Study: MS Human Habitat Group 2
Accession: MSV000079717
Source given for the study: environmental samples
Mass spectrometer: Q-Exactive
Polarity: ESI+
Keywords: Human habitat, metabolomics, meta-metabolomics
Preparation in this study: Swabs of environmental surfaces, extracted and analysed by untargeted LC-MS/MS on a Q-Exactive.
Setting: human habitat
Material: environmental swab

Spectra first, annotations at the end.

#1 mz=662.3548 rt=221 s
Big peaks (>20%): m/z 85.0290 [C4H5O2+] 145.0495 [C6H9O4+] 127.0391 [C6H7O3+] 97.0288 [C5H5O2+] 163.0600 [C6H11O5+]
Mid-size peaks (5-20%): m/z 89.0602 [C4H9O2+] 133.0859 109.0287 [C6H5O2+] 325.1124 [C12H21O10+] 91.0395 [C3H7O3+] 146.0529 87.0446 [C4H7O2+] 103.0393 [C4H7O3+] 99.0444 [C5H7O2+]
Small peaks (<5%): m/z 86.0323 81.0341 [C5H5O+]
#2 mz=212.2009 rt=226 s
Big peaks (>20%): m/z 212.2008 [C13H26NO+ precursor]
Mid-size peaks (5-20%): m/z 95.0860 [C7H11+] 155.1429 [C10H19O+ (loss of C3H7N)] 81.0705 [C6H9+] 83.0861 [C6H11+] 161.1324
Small peaks (<5%): m/z 85.0653 [C5H9O+] 135.1169 [C10H15+ (loss of C3H11NO)] 99.0444 111.0807 [C7H11O+] 109.1015 [C8H13+] 133.1012 175.0966 93.0704 [C7H9+] 107.0858 [C8H11+] 179.1429 85.1026 97.0653 [C6H9O+] 195.1379 119.0858 137.1325 [C10H17+ (loss of C3H9NO)] 121.1015 157.0880 150.0629 79.0549 [C6H7+] 105.0702 [C8H9+] 177.1272 156.1467 167.1065 153.0912 139.0755 97.1017 [C7H13+] 113.0613 197.1532 134.1048 125.0600
#3 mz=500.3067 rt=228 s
Big peaks (>20%): m/z 85.0289 [C4H5O2+] 145.0495 [C6H9O4+] 127.0391 [C6H7O3+] 97.0288 [C5H5O2+]
Mid-size peaks (5-20%): m/z 163.0600 [C6H11O5+] 109.0287 [C6H5O2+] 91.0394 [C3H7O3+] 99.0444 [C5H7O2+] 146.0528 86.0322
Small peaks (<5%): m/z 89.0602 [C4H9O2+]
#4 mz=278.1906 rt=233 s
Big peaks (>20%): m/z 278.1902 [C20H24N+ precursor] 233.1323 [C18H17+ (loss of C2H7N)] 91.0547 [C7H7+] 105.0702 [C8H9+] 117.0701 [C9H9+]
Mid-size peaks (5-20%): m/z 191.0854 [C15H11+ (loss of C5H13N)] 234.1356 155.0855 [C12H11+] 84.0813 [C5H10N+] 205.1011 [C16H13+ (loss of C4H11N)] 218.1090 [C17H14+•]
Small peaks (<5%): m/z 149.0232 179.0850 [C14H11+ (loss of C6H13N)] 192.0891 106.0736 107.0858 [C8H11+] 95.0860 [C7H11+] 109.0652 118.0733 129.0698 [C10H9+] 178.0776 92.0582 93.0704 [C7H9+] 81.0704 [C6H9+] 121.1012 [C9H13+] 151.1117 204.0930 125.0962 261.1832 119.0857 [C9H11+] 135.1166 [C10H15+] 123.0805 193.1008 [C15H13+ (loss of C5H11N)] 145.1012 [C11H13+]
#5 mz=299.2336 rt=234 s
Big peaks (>20%): m/z 271.2378 [C15H31N2O2+ (loss of CO)] 210.1850 [C13H24NO+ (loss of C3H7NO2)] 254.2112 [C15H28NO2+ (loss of CH3NO)] 282.2106 299.2331 [C16H31N2O3+ precursor] 186.1487 [C10H20NO2+] 95.0861 [C7H11+] 241.0860 281.2225 [C16H29N2O2+ (loss of H2O)] 81.0705 [C6H9+] 99.0444 [C5H7O2+] 228.1958 [C13H26NO2+ (loss of C3H5NO)] 181.0647 109.1015 [C8H13+] 123.1169 [C9H15+] 272.2410 107.0859 [C8H11+] 93.0705 [C7H9+]
Mid-size peaks (5-20%): m/z 213.0913 211.1882 226.0627 123.0807 [C8H11O+] 236.2004 [C15H26NO+ (loss of CH5NO2)] 99.0810 [C6H11O+] 121.1014 [C9H13+] 97.0654 [C6H9O+] 168.1405 85.0652 [C5H9O+] 107.0494 [C7H7O+] 125.0962 [C8H13O+] 255.2145 105.0701 [C8H9+] 111.0444 [C6H7O2+] 223.0750 95.0495 [C6H7O+] 111.0807 [C7H11O+]
#6 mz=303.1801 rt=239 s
Big peaks (>20%): m/z 111.0444 [C6H7O2+] 139.1118 [C9H15O+] 101.0602 [C5H9O2+] 129.0547 [C6H9O3+] 137.0598 [C8H9O2+] 157.1224 [C9H17O2+] 147.0652 [C6H11O4+] 121.1015 [C9H13+] 81.0705 [C6H9+]
Mid-size peaks (5-20%): m/z 267.1590 [C15H23O4+ (loss of 2 H2O)] 83.0497 [C5H7O+] 175.0153 231.0779 95.0860 [C7H11+] 93.0704 [C7H9+] 97.1016 [C7H13+] 97.0653 [C6H9O+] 140.1168 111.0818 99.0443 [C5H7O2+] 158.1259 125.0964 [C8H13O+] 107.0860 [C8H11+] 109.1017 [C8H13+] 138.0632 112.0477 111.1184 123.0806 [C8H11O+] 91.0549 [C7H7+] 95.0494 [C6H7O+] 109.0651 [C7H9O+] 130.0581 79.0549 [C6H7+] 99.0808 [C6H11O+] 149.0981 135.0803 [C9H11O+]
#7 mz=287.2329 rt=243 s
Big peaks (>20%): m/z 115.0869 [C5H11N2O+] 198.1852 [C12H24NO+ (loss of C3H7NO2)] 101.0601 [C5H9O2+]
Mid-size peaks (5-20%): m/z 116.0709 [C5H10NO2+] 269.2221 [C15H29N2O2+ (loss of H2O)] 111.0444 [C6H7O2+] 129.0547 [C6H9O3+] 259.2379 [C14H31N2O2+ (loss of CO)] 184.1695 [C11H22NO+] 199.1884 147.0652 83.0861 [C6H11+] 253.1796 116.0901 95.0860 [C7H11+] 133.0967
Small peaks (<5%): m/z 242.2111 [C14H28NO2+ (loss of CH3NO)] 81.0705 [C6H9+] 97.1017 [C7H13+]
#8 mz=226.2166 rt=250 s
Big peaks (>20%): m/z 226.2165 [C14H28NO+ precursor]
Mid-size peaks (5-20%): m/z 95.0860 [C7H11+] 109.1015 [C8H13+] 175.1482 95.0496 [C6H7O+] 151.1118 81.0705 [C6H9+] 83.0861 [C6H11+] 97.1016 [C7H13+]
Small peaks (<5%): m/z 193.1588 133.1013 119.0858 [C9H11+] 125.0962 [C8H13O+] 123.0807 [C8H11O+] 209.1535 93.0704 [C7H9+] 107.0859 [C8H11+] 147.1168 111.0808 [C7H11O+] 86.0606 [C4H8NO+] 149.1324 [C11H17+ (loss of C3H11NO)] 151.1479 [C11H19+ (loss of C3H9NO)] 121.1014 [C9H13+] 85.0654 [C5H9O+] 123.1171 [C9H15+] 137.0960 97.0651 [C6H9O+] 135.1167 211.1693 99.0444 105.0702 [C8H9+] 191.1429 99.0809 [C6H11O+] 127.1118 [C8H15O+ (loss of C6H13N)] 91.0547 [C7H7+] 79.0548 [C6H7+]
#9 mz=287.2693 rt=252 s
Big peaks (>20%): m/z 226.2164 [C14H28NO+ (loss of C2H7NO)] 287.2690 [C16H35N2O2+ precursor]
Mid-size peaks (5-20%): m/z 227.2197 270.2425 [C16H32NO2+ (loss of NH3)]
#10 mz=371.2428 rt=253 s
Big peaks (>20%): m/z 371.2417 [C20H35O6+ precursor] 109.1015 [C8H13+] 125.0963 [C8H13O+] 97.1016 [C7H13+] 229.1433 [C12H21O4+] 107.0859 [C8H11+] 81.0705 [C6H9+] 173.1175 [C9H17O3+] 95.0860 [C7H11+] 83.0861 [C6H11+] 199.1326 [C11H19O3+] 93.0704 [C7H9+]
Mid-size peaks (5-20%): m/z 155.1067 [C9H15O2+] 79.0548 [C6H7+] 99.0445 [C5H7O2+] 119.0856 [C9H11+] 111.0808 [C7H11O+] 137.0961 [C9H13O+] 95.0497 [C6H7O+] 97.0654 [C6H9O+] 121.1014 [C9H13+] 109.0652 [C7H9O+] 123.0806 [C8H11O+] 149.0960 [C10H13O+] 85.0653 [C5H9O+] 353.2314 [C20H33O5+ (loss of H2O)] 83.0498 [C5H7O+] 143.1068 [C8H15O2+] 147.1186 167.1065 [C10H15O2+] 105.0703 [C8H9+] 99.0809 [C6H11O+] 165.0910 [C10H13O2+] 133.1028 153.0909 [C9H13O2+] 167.0703 [C9H11O3+]
#11 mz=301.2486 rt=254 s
Big peaks (>20%): m/z 226.2164 [C14H28NO+ (loss of C2H5NO2)]
Mid-size peaks (5-20%): m/z 227.2198 284.2218 [C16H30NO3+ (loss of NH3)] 301.2485 [C16H33N2O3+ precursor]
#12 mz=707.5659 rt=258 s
Big peaks (>20%): m/z 365.2776 307.2718 366.2806 262.2140 126.0527 [C4H9NNaO2+]
Mid-size peaks (5-20%): m/z 240.2321 [C15H30NO+]
Small peaks (<5%): m/z 308.2747
#13 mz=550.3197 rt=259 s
Big peaks (>20%): m/z 189.1121 [C9H17O4+] 227.1278 [C12H19O4+] 125.0963 [C8H13O+] 89.0603 [C4H9O2+] 369.2270 97.1017 [C7H13+] 133.0861 102.0681 245.1380 [C12H21O5+] 387.2395 87.0446 [C4H7O2+] 335.1826 80.0551 124.0809 373.1914 107.0859 [C8H11+] 515.2869 146.0939 190.1187 83.0861 [C6H11+] 111.0443 [C6H7O2+] 251.1252 345.1959 175.0988 [C11H13NO+•] 168.1068 213.1125 [C11H17O4+] 184.0735 185.0810 [C9H13O4+] 143.1068 [C8H15O2+] 177.1124 147.0474
Mid-size peaks (5-20%): m/z 415.2318 129.0549 [C6H9O3+] 101.0601 [C5H9O2+] 81.0705 [C6H9+] 153.0912 [C9H13O2+]
#14 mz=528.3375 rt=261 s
Big peaks (>20%): m/z 85.0290 [C4H5O2+] 145.0495 [C6H9O4+] 127.0391 [C6H7O3+] 97.0289 [C5H5O2+]
Mid-size peaks (5-20%): m/z 163.0601 [C6H11O5+] 109.0288 [C6H5O2+] 91.0395 [C3H7O3+] 99.0445 [C5H7O2+] 146.0529
Small peaks (<5%): m/z 86.0322
#15 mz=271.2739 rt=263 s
Big peaks (>20%): m/z 240.2320 [C15H30NO+ (loss of CH5N)] 271.2741 [C16H35N2O+ precursor] 254.2112 241.2354
Mid-size peaks (5-20%): m/z 254.2474 [C16H32NO+ (loss of NH3)] 95.0860 [C7H11+] 109.1015 [C8H13+] 99.0921 [C5H11N2+] 212.2010 [C13H26NO+ (loss of C3H9N)] 208.2059 [C14H26N+ (loss of C2H9NO)]
Small peaks (<5%): m/z 100.0762 [C5H10NO+] 81.0704 [C6H9+] 255.2144 237.1844
#16 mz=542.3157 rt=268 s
Big peaks (>20%): m/z 345.2268 [C18H33O6+] 127.0391 [C6H7O3+] 85.0289 [C4H5O2+] 183.1743 [C12H23O+] 327.2163 97.0288 [C5H5O2+] 145.0495 [C6H9O4+] 95.0860 [C7H11+] 109.0287 [C6H5O2+] 109.1014 [C8H13+] 346.2302
Mid-size peaks (5-20%): m/z 99.0444 [C5H7O2+] 89.0602 [C4H9O2+] 81.0341 [C5H5O+] 328.2197 85.1017 [C6H13+] 83.0861 [C6H11+] 125.0962 [C8H13O+] 133.0860 81.0704 [C6H9+] 201.1846 [C12H25O2+] 184.1776 97.1016 [C7H13+] 227.1272 [C12H19O4+] 128.0424 107.0858 [C8H11+] 123.1169 [C9H15+] 180.0865 [C6H14NO5+] 447.3455 127.1117 [C8H15O+] 155.1430 [C10H19O+]
Small peaks (<5%): m/z 189.1121 [C9H17O4+] 93.0703 [C7H9+] 143.1065 [C8H15O2+] 109.0651 [C7H9O+] 123.0806 [C8H11O+]
#17 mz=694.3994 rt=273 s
Big peaks (>20%): m/z 227.1275 [C12H19O4+] 89.0602 [C4H9O2+] 125.0962 [C8H13O+] 189.1120 [C9H17O4+] 245.1376 [C12H21O5+] 133.0861 184.0733 [C9H12O4+•] 471.2595 [C24H39O9+] 97.1016 [C7H13+]
Mid-size peaks (5-20%): m/z 107.0859 [C8H11+] 415.2331 [C21H35O8+] 209.1167 [C12H17O3+] 453.2474 87.0445 [C4H7O2+] 81.0704 [C6H9+] 171.1379 [C10H19O2+] 228.1311 397.2298 95.0860 [C7H11+] 109.1015 [C8H13+] 93.0704 [C7H9+] 83.0497 [C5H7O+] 623.3403 123.0807 [C8H11O+] 121.1013 [C9H13+] 153.0910 [C9H13O2+] 95.0496 [C6H7O+] 79.0547 [C6H7+] 135.0802 [C9H11O+] 163.1137 109.0651 [C7H9O+] 133.1010 105.0701 [C8H9+] 149.0961 [C10H13O+] 83.0861 [C6H11+] 171.1036
#18 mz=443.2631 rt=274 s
Big peaks (>20%): m/z 125.0963 [C8H13O+] 321.2977 135.1169 [C10H15+] 97.1017 [C7H13+] 107.0859 [C8H11+] 99.0445 [C5H7O2+] 189.1122 [C9H17O4+] 81.0704 [C6H9+] 95.0860 [C7H11+] 93.0704 [C7H9+] 217.1466 109.1015 [C8H13+] 83.0861 [C6H11+] 227.1273 [C12H19O4+] 153.1275 [C10H17O+] 97.0653 [C6H9O+] 111.0808 [C7H11O+] 255.1585 [C14H23O4+] 109.0653 [C7H9O+] 153.0910 [C9H13O2+] 133.1012 83.0498 [C5H7O+] 340.3199 121.1015 [C9H13+] 425.2532 [C23H37O7+ (loss of H2O)] 123.0806 [C8H11O+] 95.0496 [C6H7O+] 322.3027 261.1077 119.0858 [C9H11+] 89.0603 [C4H9O2+] 79.0548 [C6H7+] 85.0655 [C5H9O+] 127.0755 [C7H11O2+] 149.0961 [C10H13O+] 105.0702 [C8H9+]

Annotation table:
1 (662.3548): C28H56NO16+; most likely C28H52O16 as [M+NH4]+. No structure assigned.
2 (212.2009): Ion formula C13H26NO+; adduct and structure open. Estimated probability 0.97.
3 (500.3067): C22H46NO11+; most likely C22H42O11 as [M+NH4]+. No structure assigned. Estimated probability 0.99.
Structure candidates for C22H42O11 [M+NH4]+, most likely first: 0.10 decyl beta-maltopyranoside, CCCCCCCCCCOC1OC(CO)C(OC2OC(CO)C(O)C(O)C2O)C(O)C1O | 0.07 CCCCCCCCCCOC1OC(CO)C(O)C(O)C1OC1OC(CO)C(O)C(O)C1O | 0.83 not listed
4 (278.1906): Ion formula C20H24N+; adduct and structure open. Estimated probability 1.00.
5 (299.2336): Formula C16H30N2O3 ([M+H]+), rings plus double bonds: 3. No structure assigned.
6 (303.1801): Ion formula C15H27O6+; adduct and structure open.
7 (287.2329): C15H31N2O3+; most likely C15H30N2O3 as [M+H]+. No structure assigned. Estimated probability 0.96.
8 (226.2166): Ion formula C14H28NO+; adduct and structure open. May be an in-source fragment.
9 (287.2693): C16H35N2O2+; most likely C16H34N2O2 as [M+H]+. No structure assigned. Estimated probability 0.99.
Structure candidates for C16H34N2O2 [M+H]+, most likely first: 0.47 N-[2-(2-hydroxyethylamino)ethyl]dodecanamide, CCCCCCCCCCCC(=O)NCCNCCO | 0.05 N-(2-aminoethyl)-N-(2-hydroxyethyl)dodecanamide, CCCCCCCCCCCC(=O)N(CCN)CCO | 0.48 not listed
10 (371.2428): Precursor ion composition C20H35O6+; no structure assigned.
11 (301.2486): C16H33N2O3+; most likely C16H32N2O3 as [M+H]+. No structure assigned. Class: Carboxylic acids and derivatives. Estimated probability 0.99.
Structure candidates for C16H32N2O3 [M+H]+, most likely first: 0.15 2-[2-(dodecanoylamino)ethylamino]acetic acid, CCCCCCCCCCCC(=O)NCCNCC(=O)O | 0.85 not listed
12 (707.5659): Ion formula C38H76N4NaO6+; adduct and structure open. Estimated probability 0.98.
13 (550.3197): Ion formula C24H49NNaO11+; adduct and structure open. Another ion of the same compound would help confirm this.
14 (528.3375): C24H46O11, [M+NH4]+, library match (level 2). SMILES CCCCCCCCCCCCOC1OC(CO)C(OC2OC(CO)C(O)C(O)C2O)C(O)C1O The spectrum does not place double bonds or branches.
15 (271.2739): C16H35N2O+; most likely C16H34N2O as [M+H]+. No structure assigned. Estimated probability 0.97.
Structure candidates for C16H34N2O [M+H]+, most likely first: 0.25 N-[3-(methylamino)propyl]dodecanamide, CCCCCCCCCCCC(=O)NCCCNC | 0.75 not listed
16 (542.3157): C24H48NO12+; most likely C24H44O12 as [M+NH4]+. No structure assigned.
17 (694.3994): C33H60NO14+; most likely C33H56O14 as [M+NH4]+. No structure assigned. Estimated probability 0.91.
18 (443.2631): Ion formula C23H39O8+; adduct and structure open. May be an in-source fragment.
